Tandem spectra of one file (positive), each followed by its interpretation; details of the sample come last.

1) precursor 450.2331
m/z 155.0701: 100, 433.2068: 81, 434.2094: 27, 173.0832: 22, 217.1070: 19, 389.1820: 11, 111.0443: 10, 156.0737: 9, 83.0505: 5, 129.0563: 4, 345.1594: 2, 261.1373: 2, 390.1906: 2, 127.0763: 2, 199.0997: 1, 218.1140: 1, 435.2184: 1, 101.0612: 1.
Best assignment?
The ion is C20H36NO10+. Retention time: 1.1 min.
Peak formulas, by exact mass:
- 83.0505: C5H7O+
- 111.0443: C6H7O2+
- 129.0563: C6H9O3+
- 217.1070: C10H17O5+
- 389.1820: C18H29O9+ loss of C2H7NO
- 433.2068: C20H33O10+ loss of NH3

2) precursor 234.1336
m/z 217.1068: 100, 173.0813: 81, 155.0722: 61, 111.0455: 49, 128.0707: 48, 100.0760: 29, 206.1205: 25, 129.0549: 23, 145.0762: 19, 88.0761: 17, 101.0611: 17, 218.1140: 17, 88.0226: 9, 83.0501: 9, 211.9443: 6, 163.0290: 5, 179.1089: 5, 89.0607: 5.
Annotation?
The ion is C10H20NO5+. Class: Carboxylic acids and derivatives. Retention time: 1.1 min.
Peak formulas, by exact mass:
- 83.0501: C5H7O+
- 89.0607: C4H9O2+
- 101.0611: C5H9O2+
- 111.0455: C6H7O2+
- 129.0549: C6H9O3+
- 173.0813: C8H13O4+ loss of C2H7NO
- 217.1068: C10H17O5+ loss of NH3

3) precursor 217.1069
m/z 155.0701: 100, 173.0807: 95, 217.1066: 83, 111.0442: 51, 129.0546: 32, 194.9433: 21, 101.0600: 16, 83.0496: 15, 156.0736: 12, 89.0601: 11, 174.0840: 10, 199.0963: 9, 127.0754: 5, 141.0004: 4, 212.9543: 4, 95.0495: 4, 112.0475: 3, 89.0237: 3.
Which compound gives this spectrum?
The ion is C10H17O5+. Retention time: 1.2 min.
Peak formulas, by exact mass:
- 83.0496: C5H7O+
- 89.0601: C4H9O2+
- 101.0600: C5H9O2+
- 111.0442: C6H7O2+
- 127.0754: C7H11O2+ loss of C3H6O3
- 129.0546: C6H9O3+ loss of C4H8O2
- 173.0807: C8H13O4+ loss of C2H4O
- 199.0963: C10H15O4+ loss of H2O
- 217.1066: precursor

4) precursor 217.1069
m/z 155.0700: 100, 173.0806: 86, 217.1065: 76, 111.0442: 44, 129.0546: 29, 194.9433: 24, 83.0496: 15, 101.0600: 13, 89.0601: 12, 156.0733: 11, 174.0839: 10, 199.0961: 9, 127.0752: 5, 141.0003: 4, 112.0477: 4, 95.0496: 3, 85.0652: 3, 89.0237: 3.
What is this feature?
The ion is C10H17O5+. Retention time: 1.3 min.
Peak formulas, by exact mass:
- 83.0496: C5H7O+
- 89.0601: C4H9O2+
- 101.0600: C5H9O2+
- 111.0442: C6H7O2+
- 127.0752: C7H11O2+ loss of C3H6O3
- 129.0546: C6H9O3+ loss of C4H8O2
- 173.0806: C8H13O4+ loss of C2H4O
- 199.0961: C10H15O4+ loss of H2O
- 217.1065: precursor

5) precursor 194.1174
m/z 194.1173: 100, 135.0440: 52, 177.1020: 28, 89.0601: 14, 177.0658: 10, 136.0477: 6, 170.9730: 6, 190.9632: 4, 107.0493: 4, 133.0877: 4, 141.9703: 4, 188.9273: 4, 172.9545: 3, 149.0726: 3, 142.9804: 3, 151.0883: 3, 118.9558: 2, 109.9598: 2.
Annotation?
The ion is C11H16NO2+. Retention time: 1.3 min.
Peak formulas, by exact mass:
- 107.0493: C7H7O+ loss of C4H9NO
- 135.0440: C8H7O2+ loss of C3H9N
- 194.1173: precursor

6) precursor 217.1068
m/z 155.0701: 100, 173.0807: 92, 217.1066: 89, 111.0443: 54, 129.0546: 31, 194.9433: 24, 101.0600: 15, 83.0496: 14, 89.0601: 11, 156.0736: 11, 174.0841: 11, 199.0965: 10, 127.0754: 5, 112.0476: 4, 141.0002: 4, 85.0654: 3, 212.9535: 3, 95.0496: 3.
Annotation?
The ion is C10H17O5+. Retention time: 1.4 min.
Peak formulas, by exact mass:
- 83.0496: C5H7O+
- 89.0601: C4H9O2+
- 101.0600: C5H9O2+
- 111.0443: C6H7O2+
- 127.0754: C7H11O2+ loss of C3H6O3
- 129.0546: C6H9O3+ loss of C4H8O2
- 173.0807: C8H13O4+ loss of C2H4O
- 199.0965: C10H15O4+ loss of H2O
- 217.1066: precursor

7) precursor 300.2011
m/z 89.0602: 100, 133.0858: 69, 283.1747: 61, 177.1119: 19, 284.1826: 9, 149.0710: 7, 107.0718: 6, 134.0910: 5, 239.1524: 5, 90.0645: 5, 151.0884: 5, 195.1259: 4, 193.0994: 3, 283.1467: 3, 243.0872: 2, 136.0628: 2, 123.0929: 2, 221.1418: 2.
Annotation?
[M+NH4]+ of C12H26O7: Hexaethylene glycol, OCCOCCOCCOCCOCCOCCO. Class: Organooxygen compounds. Retention time: 1.4 min.
Ranked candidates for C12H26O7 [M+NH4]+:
- Hexaethylene glycol, OCCOCCOCCOCCOCCOCCO, p=93%
- other, p=7%
Peak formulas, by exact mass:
- 89.0602: C4H9O2+ (*CCOCCO)
- 107.0718: C4H11O3+ (*OCCOCCO)
- 283.1747: C12H27O7+ loss of NH3

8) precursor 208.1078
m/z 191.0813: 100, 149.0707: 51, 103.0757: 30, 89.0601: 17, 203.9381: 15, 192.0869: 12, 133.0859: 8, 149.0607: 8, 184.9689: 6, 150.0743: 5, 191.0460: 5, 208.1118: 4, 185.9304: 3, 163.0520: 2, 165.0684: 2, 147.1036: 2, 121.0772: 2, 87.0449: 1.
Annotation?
The ion is C10H14N3O2+. Retention time: 1.4 min.
Peak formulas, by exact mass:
- 103.0757: C5H11O2+
- 149.0607: C9H9O2+ loss of CH5N3
- 149.0707: C8H9N2O+ loss of C2H5NO
- 191.0813: C10H11N2O2+ loss of NH3

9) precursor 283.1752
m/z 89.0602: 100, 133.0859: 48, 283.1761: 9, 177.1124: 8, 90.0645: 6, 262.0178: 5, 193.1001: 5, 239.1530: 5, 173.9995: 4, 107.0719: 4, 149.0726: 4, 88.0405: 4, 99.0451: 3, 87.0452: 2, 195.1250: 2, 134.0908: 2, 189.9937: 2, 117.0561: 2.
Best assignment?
Level 2: Hexaethylene glycol | C12H26O7 | [M+H]+ | OCCOCCOCCOCCOCCOCCO. Belongs to Organooxygen compounds. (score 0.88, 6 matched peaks) May be an in-source fragment of scan 7. Retention time: 1.4 min.
Peak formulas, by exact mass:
- 87.0452: C4H7O2+
- 89.0602: C4H9O2+ (*CCOCCO)
- 177.1124: C8H17O4+ (*CCOCCOCCOCCO)
- 283.1761: precursor

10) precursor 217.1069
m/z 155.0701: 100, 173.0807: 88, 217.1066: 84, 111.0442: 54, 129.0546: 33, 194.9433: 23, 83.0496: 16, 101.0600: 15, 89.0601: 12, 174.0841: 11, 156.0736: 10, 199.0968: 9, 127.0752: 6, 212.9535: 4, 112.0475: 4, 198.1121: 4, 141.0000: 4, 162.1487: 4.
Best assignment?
The ion is C10H17O5+. Retention time: 1.5 min.
Peak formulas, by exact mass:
- 83.0496: C5H7O+
- 89.0601: C4H9O2+
- 101.0600: C5H9O2+
- 111.0442: C6H7O2+
- 127.0752: C7H11O2+ loss of C3H6O3
- 129.0546: C6H9O3+ loss of C4H8O2
- 173.0807: C8H13O4+ loss of C2H4O
- 199.0968: C10H15O4+ loss of H2O
- 217.1066: precursor

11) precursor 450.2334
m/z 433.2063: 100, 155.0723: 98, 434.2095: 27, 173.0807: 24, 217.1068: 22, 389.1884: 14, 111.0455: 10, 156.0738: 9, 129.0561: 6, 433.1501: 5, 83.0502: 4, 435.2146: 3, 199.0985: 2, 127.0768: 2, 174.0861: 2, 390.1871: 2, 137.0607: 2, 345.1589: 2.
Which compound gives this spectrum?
The ion is C20H36NO10+. Class: Carboxylic acids and derivatives. Retention time: 1.5 min.
Peak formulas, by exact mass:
- 111.0455: C6H7O2+
- 129.0561: C6H9O3+
- 173.0807: C8H13O4+
- 217.1068: C10H17O5+
- 433.2063: C20H33O10+ loss of NH3

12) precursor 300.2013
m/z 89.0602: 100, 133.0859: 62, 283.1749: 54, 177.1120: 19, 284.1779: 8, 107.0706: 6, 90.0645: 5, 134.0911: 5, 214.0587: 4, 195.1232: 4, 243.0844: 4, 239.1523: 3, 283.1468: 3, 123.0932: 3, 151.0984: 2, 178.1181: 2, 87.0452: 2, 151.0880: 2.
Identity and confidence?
[M+NH4]+ of C12H26O7: Hexaethylene glycol, OCCOCCOCCOCCOCCOCCO. Retention time: 1.5 min.
Ranked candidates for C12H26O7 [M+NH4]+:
- Hexaethylene glycol, OCCOCCOCCOCCOCCOCCO, p=93%
- other, p=7%
Peak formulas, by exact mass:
- 89.0602: C4H9O2+ (*CCOCCO)
- 107.0706: C4H11O3+ (*OCCOCCO)
- 283.1749: C12H27O7+ loss of NH3

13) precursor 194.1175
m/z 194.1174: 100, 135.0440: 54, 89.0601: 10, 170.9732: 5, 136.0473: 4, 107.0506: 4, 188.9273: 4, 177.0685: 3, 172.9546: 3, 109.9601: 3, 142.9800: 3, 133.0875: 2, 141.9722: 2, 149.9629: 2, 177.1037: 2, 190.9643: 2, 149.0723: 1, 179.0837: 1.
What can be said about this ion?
The ion is C11H16NO2+. Retention time: 1.5 min.
Peak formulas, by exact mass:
- 107.0506: C7H7O+ loss of C4H9NO
- 135.0440: C8H7O2+ loss of C3H9N
- 194.1174: precursor

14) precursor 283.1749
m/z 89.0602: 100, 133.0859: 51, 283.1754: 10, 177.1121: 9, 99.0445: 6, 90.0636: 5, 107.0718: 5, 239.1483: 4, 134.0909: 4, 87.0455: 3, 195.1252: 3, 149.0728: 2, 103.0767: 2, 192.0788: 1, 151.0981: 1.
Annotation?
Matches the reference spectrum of Hexaethylene glycol. Formula C12H26O7, ion [M+H]+, structure OCCOCCOCCOCCOCCOCCO. Class: Organooxygen compounds. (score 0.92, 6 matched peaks) May be an in-source fragment of scan 12. Retention time: 1.5 min.
Peak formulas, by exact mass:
- 87.0455: C4H7O2+
- 89.0602: C4H9O2+ (*CCOCCO)
- 151.0981: C6H15O4+ (*OCCOCCOCCO)
- 177.1121: C8H17O4+ (*CCOCCOCCOCCO)
- 239.1483: C10H23O6+ loss of C2H4O
- 283.1754: precursor

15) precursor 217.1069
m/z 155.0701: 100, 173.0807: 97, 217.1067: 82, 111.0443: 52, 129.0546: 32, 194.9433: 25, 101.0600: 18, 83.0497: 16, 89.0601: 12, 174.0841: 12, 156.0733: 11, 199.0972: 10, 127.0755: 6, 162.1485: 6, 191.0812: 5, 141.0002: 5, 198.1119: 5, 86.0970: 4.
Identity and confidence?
The ion is C10H17O5+. Retention time: 1.6 min.
Peak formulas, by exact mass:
- 83.0497: C5H7O+
- 89.0601: C4H9O2+
- 101.0600: C5H9O2+
- 111.0443: C6H7O2+
- 127.0755: C7H11O2+ loss of C3H6O3
- 129.0546: C6H9O3+ loss of C4H8O2
- 173.0807: C8H13O4+ loss of C2H4O
- 199.0972: C10H15O4+ loss of H2O
- 217.1067: precursor

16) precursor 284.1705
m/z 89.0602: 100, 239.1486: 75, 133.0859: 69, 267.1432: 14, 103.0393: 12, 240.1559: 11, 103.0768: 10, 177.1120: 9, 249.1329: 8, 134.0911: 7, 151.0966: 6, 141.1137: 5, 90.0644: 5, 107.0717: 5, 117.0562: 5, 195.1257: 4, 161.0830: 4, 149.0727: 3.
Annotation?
C11H26NO7+; most likely C11H22O7 as [M+NH4]+. No structure assigned. Retention time: 1.6 min.
Ranked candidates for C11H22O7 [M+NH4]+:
- O=COCCOCCOCCOCCOCCO (in silico), p=18%
- other, p=82%
Peak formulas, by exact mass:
- 89.0602: C4H9O2+
- 103.0393: C4H7O3+
- 103.0768: C5H11O2+
- 107.0717: C4H11O3+
- 117.0562: C5H9O3+
- 151.0966: C6H15O4+
- 177.1120: C8H17O4+
- 239.1486: C10H23O6+ loss of CH3NO
- 249.1329: C11H21O6+ loss of H2O + NH3
- 267.1432: C11H23O7+ loss of NH3

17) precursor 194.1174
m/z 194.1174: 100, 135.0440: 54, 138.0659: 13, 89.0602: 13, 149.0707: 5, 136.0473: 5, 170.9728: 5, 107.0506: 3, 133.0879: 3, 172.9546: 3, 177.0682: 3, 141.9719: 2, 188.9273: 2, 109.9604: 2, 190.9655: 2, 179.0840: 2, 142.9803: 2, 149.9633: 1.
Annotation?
The ion is C11H16NO2+. Retention time: 1.6 min.
Peak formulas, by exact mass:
- 107.0506: C7H7O+ loss of C4H9NO
- 135.0440: C8H7O2+ loss of C3H9N
- 194.1174: precursor

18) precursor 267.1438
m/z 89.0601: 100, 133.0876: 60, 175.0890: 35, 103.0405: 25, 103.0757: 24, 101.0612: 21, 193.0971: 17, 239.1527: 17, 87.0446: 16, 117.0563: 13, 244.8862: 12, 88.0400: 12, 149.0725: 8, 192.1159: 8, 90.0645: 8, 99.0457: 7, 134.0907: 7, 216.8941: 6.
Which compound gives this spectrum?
C11H23O7+; most likely C11H22O7 as [M+H]+. No structure assigned. Retention time: 1.6 min.
Ranked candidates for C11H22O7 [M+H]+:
- O=COCCOCCOCCOCCOCCO (in silico), p=11%
- other, p=89%
Peak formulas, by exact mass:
- 87.0446: C4H7O2+
- 89.0601: C4H9O2+
- 99.0457: C5H7O2+
- 101.0612: C5H9O2+
- 103.0405: C4H7O3+
- 103.0757: C5H11O2+
- 117.0563: C5H9O3+

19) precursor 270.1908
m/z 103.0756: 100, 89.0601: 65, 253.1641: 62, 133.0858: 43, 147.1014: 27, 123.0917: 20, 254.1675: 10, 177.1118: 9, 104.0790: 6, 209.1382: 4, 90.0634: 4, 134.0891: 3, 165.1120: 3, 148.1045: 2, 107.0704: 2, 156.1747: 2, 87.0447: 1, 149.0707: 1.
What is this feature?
[M+NH4]+ of C11H24O6: 2,5,8,11,14-Pentaoxahexadecan-16-ol, COCCOCCOCCOCCOCCO. Class: Organooxygen compounds. Retention time: 1.7 min.
Ranked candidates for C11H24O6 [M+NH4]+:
- 2,5,8,11,14-Pentaoxahexadecan-16-ol, COCCOCCOCCOCCOCCO, p=95%
- other, p=5%
Peak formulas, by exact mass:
- 89.0601: C4H9O2+
- 103.0756: C5H11O2+ (*CCOCCOC)
- 147.1014: C7H15O3+ (*CCOCCOCCOC)
- 177.1118: C8H17O4+ loss of C3H11NO2
- 253.1641: C11H25O6+ loss of NH3

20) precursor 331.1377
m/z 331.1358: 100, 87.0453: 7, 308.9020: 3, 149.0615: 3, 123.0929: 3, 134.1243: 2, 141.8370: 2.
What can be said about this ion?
The ion is C13H24NaO8+. This ion alone may not settle the call. Retention time: 1.7 min.
Peak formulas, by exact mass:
- 87.0453: C4H7O2+
- 149.0615: C9H9O2+
- 331.1358: precursor

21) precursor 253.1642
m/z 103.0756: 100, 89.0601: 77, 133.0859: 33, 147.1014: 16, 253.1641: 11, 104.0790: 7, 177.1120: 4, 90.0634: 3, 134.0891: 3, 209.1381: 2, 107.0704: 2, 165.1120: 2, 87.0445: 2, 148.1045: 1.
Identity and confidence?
The ion is C11H25O6+. Retention time: 1.8 min.
Peak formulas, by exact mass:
- 89.0601: C4H9O2+
- 103.0756: C5H11O2+
- 147.1014: C7H15O3+
- 177.1120: C8H17O4+ loss of C3H8O2
- 253.1641: precursor

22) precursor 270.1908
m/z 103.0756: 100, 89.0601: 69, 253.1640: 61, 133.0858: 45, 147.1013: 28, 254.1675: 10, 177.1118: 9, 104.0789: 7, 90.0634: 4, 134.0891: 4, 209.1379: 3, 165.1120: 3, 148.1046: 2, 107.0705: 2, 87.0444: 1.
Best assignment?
[M+NH4]+ of C11H24O6: 2,5,8,11,14-Pentaoxahexadecan-16-ol, COCCOCCOCCOCCOCCO. Retention time: 1.8 min.
Ranked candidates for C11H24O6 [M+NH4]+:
- 2,5,8,11,14-Pentaoxahexadecan-16-ol, COCCOCCOCCOCCOCCO, p=95%
- other, p=5%
Peak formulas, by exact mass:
- 89.0601: C4H9O2+
- 103.0756: C5H11O2+ (*CCOCCOC)
- 147.1013: C7H15O3+ (*CCOCCOCCOC)
- 177.1118: C8H17O4+ loss of C3H11NO2
- 253.1640: C11H25O6+ loss of NH3

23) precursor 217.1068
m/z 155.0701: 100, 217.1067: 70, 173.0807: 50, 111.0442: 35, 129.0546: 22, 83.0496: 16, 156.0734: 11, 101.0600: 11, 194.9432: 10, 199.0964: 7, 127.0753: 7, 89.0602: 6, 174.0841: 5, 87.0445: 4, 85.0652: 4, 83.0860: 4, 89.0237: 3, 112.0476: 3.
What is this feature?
The ion is C10H17O5+. Retention time: 1.8 min.
Peak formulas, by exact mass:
- 83.0496: C5H7O+
- 89.0602: C4H9O2+
- 101.0600: C5H9O2+
- 111.0442: C6H7O2+
- 127.0753: C7H11O2+ loss of C3H6O3
- 129.0546: C6H9O3+ loss of C4H8O2
- 173.0807: C8H13O4+ loss of C2H4O
- 199.0964: C10H15O4+ loss of H2O
- 217.1067: precursor

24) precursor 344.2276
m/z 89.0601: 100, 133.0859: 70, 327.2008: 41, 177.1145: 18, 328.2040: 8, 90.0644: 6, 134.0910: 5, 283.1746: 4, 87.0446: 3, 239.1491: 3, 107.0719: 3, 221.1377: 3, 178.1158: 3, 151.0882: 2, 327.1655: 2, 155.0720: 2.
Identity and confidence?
[M+NH4]+ of C14H30O8: heptaethylene glycol, OCCOCCOCCOCCOCCOCCOCCO. Class: Organooxygen compounds. Retention time: 1.8 min.
Ranked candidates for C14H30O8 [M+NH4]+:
- heptaethylene glycol, OCCOCCOCCOCCOCCOCCOCCO, p=96%
- other, p=4%
Peak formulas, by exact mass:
- 89.0601: C4H9O2+ (*CCOCCO)
- 327.2008: C14H31O8+ loss of NH3

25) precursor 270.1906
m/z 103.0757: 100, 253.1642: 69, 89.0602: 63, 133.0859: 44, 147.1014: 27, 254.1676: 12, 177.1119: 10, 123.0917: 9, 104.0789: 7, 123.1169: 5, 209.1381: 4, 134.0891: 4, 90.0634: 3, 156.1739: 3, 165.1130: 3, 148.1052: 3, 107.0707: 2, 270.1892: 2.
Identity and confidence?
[M+NH4]+ of C11H24O6: 2,5,8,11,14-Pentaoxahexadecan-16-ol, COCCOCCOCCOCCOCCO. Class: Organooxygen compounds. Retention time: 1.9 min.
Ranked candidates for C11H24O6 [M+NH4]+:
- 2,5,8,11,14-Pentaoxahexadecan-16-ol, COCCOCCOCCOCCOCCO, p=94%
- other, p=6%
Peak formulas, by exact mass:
- 89.0602: C4H9O2+
- 103.0757: C5H11O2+ (*CCOCCOC)
- 123.1169: C9H15+
- 147.1014: C7H15O3+ (*CCOCCOCCOC)
- 177.1119: C8H17O4+ loss of C3H11NO2
- 209.1381: C9H21O5+ loss of C2H7NO
- 253.1642: C11H25O6+ loss of NH3
- 270.1892: precursor

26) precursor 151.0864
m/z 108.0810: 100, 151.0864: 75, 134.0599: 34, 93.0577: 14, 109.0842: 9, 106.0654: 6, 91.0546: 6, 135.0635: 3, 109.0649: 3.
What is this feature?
The ion is C8H11N2O+. Class: Benzene and substituted derivatives. Retention time: 1.9 min.
Peak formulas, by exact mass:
- 91.0546: C7H7+ loss of CH4N2O
- 106.0654: C7H8N+ loss of CH3NO
- 108.0810: C7H10N+ loss of HNCO
- 134.0599: C8H8NO+ loss of NH3
- 151.0864: precursor

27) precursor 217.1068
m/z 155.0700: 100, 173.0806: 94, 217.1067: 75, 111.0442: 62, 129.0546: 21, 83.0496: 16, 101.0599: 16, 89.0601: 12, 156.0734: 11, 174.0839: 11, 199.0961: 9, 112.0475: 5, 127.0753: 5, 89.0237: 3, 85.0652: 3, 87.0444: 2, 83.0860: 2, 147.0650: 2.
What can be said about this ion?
The ion is C10H17O5+. Retention time: 1.9 min.
Peak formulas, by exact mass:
- 83.0496: C5H7O+
- 89.0601: C4H9O2+
- 101.0599: C5H9O2+
- 111.0442: C6H7O2+
- 127.0753: C7H11O2+ loss of C3H6O3
- 129.0546: C6H9O3+ loss of C4H8O2
- 173.0806: C8H13O4+ loss of C2H4O
- 199.0961: C10H15O4+ loss of H2O
- 217.1067: precursor

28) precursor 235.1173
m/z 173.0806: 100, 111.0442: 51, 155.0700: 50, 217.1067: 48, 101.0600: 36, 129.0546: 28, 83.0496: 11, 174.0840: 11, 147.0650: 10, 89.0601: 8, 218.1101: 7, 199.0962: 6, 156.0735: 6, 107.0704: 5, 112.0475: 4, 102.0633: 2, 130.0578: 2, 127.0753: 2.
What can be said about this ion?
C10H19O6+; most likely C10H18O6 as [M+H]+. No structure assigned. Class: Hydroxy acids and derivatives. Retention time: 1.9 min.
Ranked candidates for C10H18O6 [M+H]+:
- 6-[2-(2-hydroxyethoxy)ethoxy]-6-oxohexanoic acid, O=C(O)CCCCC(=O)OCCOCCO, p=52%
- bis(2-hydroxyethyl) hexanedioate, O=C(CCCCC(=O)OCCO)OCCO, p=18%
- other, p=30%
Peak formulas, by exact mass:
- 83.0496: C5H7O+
- 89.0601: C4H9O2+
- 101.0600: C5H9O2+
- 107.0704: C4H11O3+
- 111.0442: C6H7O2+
- 129.0546: C6H9O3+
- 147.0650: C6H11O4+ loss of C4H8O2
- 173.0806: C8H13O4+ loss of C2H6O2
- 199.0962: C10H15O4+ loss of 2 H2O
- 217.1067: C10H17O5+ loss of H2O

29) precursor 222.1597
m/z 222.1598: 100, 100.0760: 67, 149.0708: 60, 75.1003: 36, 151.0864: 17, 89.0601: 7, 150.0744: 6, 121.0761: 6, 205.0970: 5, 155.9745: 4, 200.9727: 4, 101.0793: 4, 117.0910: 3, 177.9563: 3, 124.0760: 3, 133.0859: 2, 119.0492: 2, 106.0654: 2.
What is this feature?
C12H20N3O+; most likely C12H19N3O as [M+H]+. No structure assigned. Class: Benzene and substituted derivatives. Retention time: 1.9 min.
Ranked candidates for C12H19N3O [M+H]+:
- 3-(3-amino-4-methylphenyl)-1,1-diethylurea, CCN(CC)C(=O)Nc1ccc(C)c(N)c1, p=12%
- 3-(3-amino-2-methylphenyl)-1,1-diethylurea, CCN(CC)C(=O)Nc1cccc(N)c1C, p=11%
- 3-(5-amino-2-methylphenyl)-1,1-diethylurea, CCN(CC)C(=O)Nc1cc(N)ccc1C, p=8%
- other, p=69%
Peak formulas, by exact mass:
- 100.0760: C5H10NO+
- 121.0761: C7H9N2+
- 124.0760: C7H10NO+ loss of C5H10N2
- 149.0708: C8H9N2O+ loss of C4H11N
- 151.0864: C8H11N2O+ loss of C4H9N
- 222.1598: precursor

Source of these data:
Organism or sample type: Homo sapiens
Acquired on: Q Exactive
Preparation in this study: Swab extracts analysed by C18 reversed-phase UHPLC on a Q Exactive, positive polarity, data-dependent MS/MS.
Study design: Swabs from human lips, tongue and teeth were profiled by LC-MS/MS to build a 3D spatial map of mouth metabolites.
Material: mouth swab
Method: C18 RP-UHPLC, Q Exactive, positive mode
Title: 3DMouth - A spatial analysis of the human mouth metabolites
